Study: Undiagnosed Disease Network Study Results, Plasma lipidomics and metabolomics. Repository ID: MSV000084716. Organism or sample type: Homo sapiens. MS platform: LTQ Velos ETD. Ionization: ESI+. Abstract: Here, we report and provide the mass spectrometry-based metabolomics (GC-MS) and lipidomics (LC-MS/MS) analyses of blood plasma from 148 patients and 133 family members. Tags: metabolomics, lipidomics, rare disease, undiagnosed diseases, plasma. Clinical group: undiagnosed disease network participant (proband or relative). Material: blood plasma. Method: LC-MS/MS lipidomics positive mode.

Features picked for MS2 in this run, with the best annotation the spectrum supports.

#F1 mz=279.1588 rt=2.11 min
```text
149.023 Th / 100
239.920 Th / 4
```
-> Likely formula C16H22O4 ([M+H]+, ion C16H23O4+). Likely class: Benzene and substituted derivatives.
Chance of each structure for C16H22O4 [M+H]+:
  0.30 Dibutyl phthalate, CCCCOC(=O)c1ccccc1C(=O)OCCCC
  0.06 Diisobutyl phthalate, CC(C)COC(=O)c1ccccc1C(=O)OCC(C)C
  0.04 Octyl hydrogen phthalate, CCCCCCCCOC(=O)c1ccccc1C(=O)O
  0.60 not listed
Annotated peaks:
  149.023: C8H5O3+

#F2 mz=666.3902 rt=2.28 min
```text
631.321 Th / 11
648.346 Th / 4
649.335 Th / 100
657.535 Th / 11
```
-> No annotation.

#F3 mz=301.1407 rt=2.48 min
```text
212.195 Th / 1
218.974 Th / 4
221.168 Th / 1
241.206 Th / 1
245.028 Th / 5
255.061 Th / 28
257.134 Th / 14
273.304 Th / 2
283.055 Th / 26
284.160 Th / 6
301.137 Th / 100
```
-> No confident match or formula.

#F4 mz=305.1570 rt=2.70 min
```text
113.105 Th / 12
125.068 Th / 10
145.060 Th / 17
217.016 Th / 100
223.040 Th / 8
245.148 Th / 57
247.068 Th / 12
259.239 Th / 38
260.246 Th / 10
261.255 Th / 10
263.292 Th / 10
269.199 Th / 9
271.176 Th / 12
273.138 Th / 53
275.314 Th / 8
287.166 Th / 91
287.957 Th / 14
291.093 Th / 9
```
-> Not annotated.

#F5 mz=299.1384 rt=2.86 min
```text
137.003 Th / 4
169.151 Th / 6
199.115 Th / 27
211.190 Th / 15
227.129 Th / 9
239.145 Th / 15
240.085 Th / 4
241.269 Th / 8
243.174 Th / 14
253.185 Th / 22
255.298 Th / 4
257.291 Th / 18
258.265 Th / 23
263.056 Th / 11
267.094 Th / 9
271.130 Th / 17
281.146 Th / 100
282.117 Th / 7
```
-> No annotation.

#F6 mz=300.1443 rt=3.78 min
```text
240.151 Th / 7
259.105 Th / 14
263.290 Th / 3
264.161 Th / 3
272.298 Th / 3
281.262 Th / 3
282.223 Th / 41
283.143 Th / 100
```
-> Unknown.

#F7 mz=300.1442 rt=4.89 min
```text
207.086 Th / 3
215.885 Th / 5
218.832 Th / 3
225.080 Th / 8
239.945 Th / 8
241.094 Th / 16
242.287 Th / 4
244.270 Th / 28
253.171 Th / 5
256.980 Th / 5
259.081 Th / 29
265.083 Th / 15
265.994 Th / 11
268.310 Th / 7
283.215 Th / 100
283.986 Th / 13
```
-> Not annotated.

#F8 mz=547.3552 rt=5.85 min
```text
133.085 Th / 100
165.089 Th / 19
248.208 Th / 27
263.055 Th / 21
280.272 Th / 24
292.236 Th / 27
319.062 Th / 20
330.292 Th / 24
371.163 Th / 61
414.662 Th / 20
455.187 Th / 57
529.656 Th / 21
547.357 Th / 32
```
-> Unassigned.

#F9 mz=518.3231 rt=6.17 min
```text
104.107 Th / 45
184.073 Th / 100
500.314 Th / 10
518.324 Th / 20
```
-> Level 3: LPC 18:3 | C26H48NO7P | [M+H]+. The chain is known only by its carbons and double bonds.
Annotated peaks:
  104.107: C5H14NO+
  184.073: C5H15NO4P+
  500.314: C26H47NO6P+
  518.324: precursor

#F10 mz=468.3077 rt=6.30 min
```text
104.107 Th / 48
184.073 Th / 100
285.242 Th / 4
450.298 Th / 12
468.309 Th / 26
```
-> LPC 14:0, C22H46NO7P, [M+H]+; lysophosphatidylcholine by its class-specific fragments.
Annotated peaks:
  104.107: C5H14NO+
  184.073: C5H15NO4P+
  285.242: C17H33O3+
  450.298: C22H45NO6P+
  468.309: precursor

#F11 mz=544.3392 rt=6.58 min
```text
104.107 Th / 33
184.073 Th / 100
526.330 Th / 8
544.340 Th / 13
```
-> [M+H]+ of LPC 20:4, C28H50NO7P (rule-based lipid annotation).
Annotated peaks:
  104.107: C5H14NO+
  184.073: C5H15NO4P+
  526.330: C28H49NO6P+
  544.340: precursor

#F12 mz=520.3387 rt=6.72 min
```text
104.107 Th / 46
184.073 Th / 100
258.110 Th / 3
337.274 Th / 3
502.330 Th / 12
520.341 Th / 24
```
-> lysophosphatidylcholine; LPC 18:2; C26H50NO7P; [M+H]+. Double-bond position and branching are not determined.
Annotated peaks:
  104.107: C5H14NO+
  184.073: C5H15NO4P+
  502.330: C26H49NO6P+
  520.341: precursor

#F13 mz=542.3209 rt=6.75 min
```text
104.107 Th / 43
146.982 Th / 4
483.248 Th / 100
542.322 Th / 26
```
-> Likely formula C26H50NO7P ([M+Na]+, ion C26H50NNaO7P+). Likely class: Glycerophospholipids.
Annotated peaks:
  104.107: C5H14NO+
  483.248: C23H41NaO7P+
  542.322: precursor

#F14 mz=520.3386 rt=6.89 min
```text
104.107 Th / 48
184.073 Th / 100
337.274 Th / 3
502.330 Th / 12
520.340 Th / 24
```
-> LPC 18:2, C26H50NO7P, [M+H]+; lysophosphatidylcholine by its class-specific fragments.
Annotated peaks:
  104.107: C5H14NO+
  184.073: C5H15NO4P+
  502.330: C26H49NO6P+
  520.340: precursor

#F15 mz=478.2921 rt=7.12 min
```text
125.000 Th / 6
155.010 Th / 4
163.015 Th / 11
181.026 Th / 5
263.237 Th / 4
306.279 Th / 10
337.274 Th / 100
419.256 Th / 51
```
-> [M+H]+ of LPE 18:2, C23H44NO7P (rule-based lipid annotation).
Annotated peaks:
  163.015: C5H8O4P+
  181.026: C5H10O5P+
  263.237: C18H31O+
  306.279: C20H36NO+
  337.274: C21H37O3+
  419.256: C21H40O6P+

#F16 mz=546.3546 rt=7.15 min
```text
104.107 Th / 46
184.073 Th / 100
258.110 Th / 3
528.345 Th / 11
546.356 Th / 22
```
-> Level 3: LPC 20:3 | C28H52NO7P | [M+H]+.
Annotated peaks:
  104.107: C5H14NO+
  184.073: C5H15NO4P+
  528.345: C28H51NO6P+
  546.356: precursor

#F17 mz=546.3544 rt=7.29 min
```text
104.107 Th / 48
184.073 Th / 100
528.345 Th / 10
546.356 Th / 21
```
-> LPC 20:3, C28H52NO7P, [M+H]+; lysophosphatidylcholine by its class-specific fragments. Double-bond position and branching are not determined.
Annotated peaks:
  104.107: C5H14NO+
  184.073: C5H15NO4P+
  528.345: C28H51NO6P+
  546.356: precursor

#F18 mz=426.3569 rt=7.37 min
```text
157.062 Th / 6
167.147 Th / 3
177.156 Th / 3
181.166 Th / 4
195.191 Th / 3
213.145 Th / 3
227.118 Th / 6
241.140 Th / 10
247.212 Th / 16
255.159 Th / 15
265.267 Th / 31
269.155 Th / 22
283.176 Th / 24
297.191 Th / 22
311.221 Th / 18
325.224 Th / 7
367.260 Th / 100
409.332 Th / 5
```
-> No annotation.

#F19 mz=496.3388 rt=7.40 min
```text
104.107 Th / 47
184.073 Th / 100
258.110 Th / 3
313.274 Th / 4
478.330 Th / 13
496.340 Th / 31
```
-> Fragments are those of a lysophosphatidylcholine. Mass fits LPC 16:0, C24H50NO7P, as [M+H]+.
Annotated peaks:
  104.107: C5H14NO+
  184.073: C5H15NO4P+
  313.274: C19H37O3+
  478.330: C24H49NO6P+
  496.340: precursor

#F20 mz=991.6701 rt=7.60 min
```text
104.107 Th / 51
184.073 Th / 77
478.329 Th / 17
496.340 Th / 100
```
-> Composition C48H101N2O14P2+; not identified further. Likely class: Glycerophospholipids.
Annotated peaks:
  104.107: C5H14NO+
  184.073: C5H15NO4P+

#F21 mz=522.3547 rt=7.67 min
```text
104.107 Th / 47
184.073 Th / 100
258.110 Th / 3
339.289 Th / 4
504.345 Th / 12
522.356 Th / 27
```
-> LPC 18:1, C26H52NO7P, [M+H]+; lysophosphatidylcholine by its class-specific fragments. Double-bond position and branching are not determined.
Annotated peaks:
  104.107: C5H14NO+
  184.073: C5H15NO4P+
  504.345: C26H51NO6P+
  522.356: precursor

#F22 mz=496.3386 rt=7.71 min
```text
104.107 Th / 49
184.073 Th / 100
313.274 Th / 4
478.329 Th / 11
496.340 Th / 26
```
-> Lipid: LPC 16:0 (C24H50NO7P, [M+H]+).
Annotated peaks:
  104.107: C5H14NO+
  184.073: C5H15NO4P+
  478.329: C24H49NO6P+
  496.340: precursor

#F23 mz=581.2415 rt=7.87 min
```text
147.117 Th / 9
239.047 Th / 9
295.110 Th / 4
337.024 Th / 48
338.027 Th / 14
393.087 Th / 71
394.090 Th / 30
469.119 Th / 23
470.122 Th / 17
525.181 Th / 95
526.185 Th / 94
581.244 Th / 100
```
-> Unassigned.

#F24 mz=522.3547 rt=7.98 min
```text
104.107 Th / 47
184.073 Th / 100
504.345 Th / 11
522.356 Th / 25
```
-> lysophosphatidylcholine; LPC 18:1; C26H52NO7P; [M+H]+.
Annotated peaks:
  104.107: C5H14NO+
  184.073: C5H15NO4P+
  504.345: C26H51NO6P+
  522.356: precursor

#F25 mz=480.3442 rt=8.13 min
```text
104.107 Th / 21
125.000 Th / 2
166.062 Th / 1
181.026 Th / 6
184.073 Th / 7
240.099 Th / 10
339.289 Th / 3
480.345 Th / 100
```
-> Likely formula C24H50NO6P ([M+H]+, ion C24H51NO6P+). Likely class: Glycerophospholipids.
Annotated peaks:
  104.107: C5H14NO+
  125.000: C2H6O4P+
  166.062: C5H13NO3P+
  181.026: C5H10O5P+
  184.073: C5H15NO4P+
  240.099: C8H19NO5P+
  339.289: C21H39O3+
  480.345: precursor

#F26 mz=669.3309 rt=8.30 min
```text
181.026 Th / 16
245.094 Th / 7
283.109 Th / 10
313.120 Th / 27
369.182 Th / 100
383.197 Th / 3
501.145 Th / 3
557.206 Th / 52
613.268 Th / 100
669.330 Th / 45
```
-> Not annotated.

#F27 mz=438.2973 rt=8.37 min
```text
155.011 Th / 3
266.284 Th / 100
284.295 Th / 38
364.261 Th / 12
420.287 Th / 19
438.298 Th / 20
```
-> [M+H]+ of LPE O-16:1, C21H44NO6P; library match, given at the level the spectrum supports. Compound class: ether lysophosphatidylethanolamine.
Annotated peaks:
  155.011: C3H8O5P+
  266.284: C18H36N+
  284.295: C18H38NO+
  364.261: C18H39NO4P+
  420.287: C21H43NO5P+
  438.298: precursor

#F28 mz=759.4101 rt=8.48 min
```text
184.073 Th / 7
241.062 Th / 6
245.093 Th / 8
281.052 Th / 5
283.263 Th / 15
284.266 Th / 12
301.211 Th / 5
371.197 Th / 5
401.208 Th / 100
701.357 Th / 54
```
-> Not annotated.

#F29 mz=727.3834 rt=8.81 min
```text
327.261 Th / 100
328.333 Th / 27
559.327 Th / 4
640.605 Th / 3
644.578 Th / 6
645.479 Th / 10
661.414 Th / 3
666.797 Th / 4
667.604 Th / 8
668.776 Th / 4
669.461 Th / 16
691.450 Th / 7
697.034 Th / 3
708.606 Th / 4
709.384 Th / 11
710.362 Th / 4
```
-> Unknown.
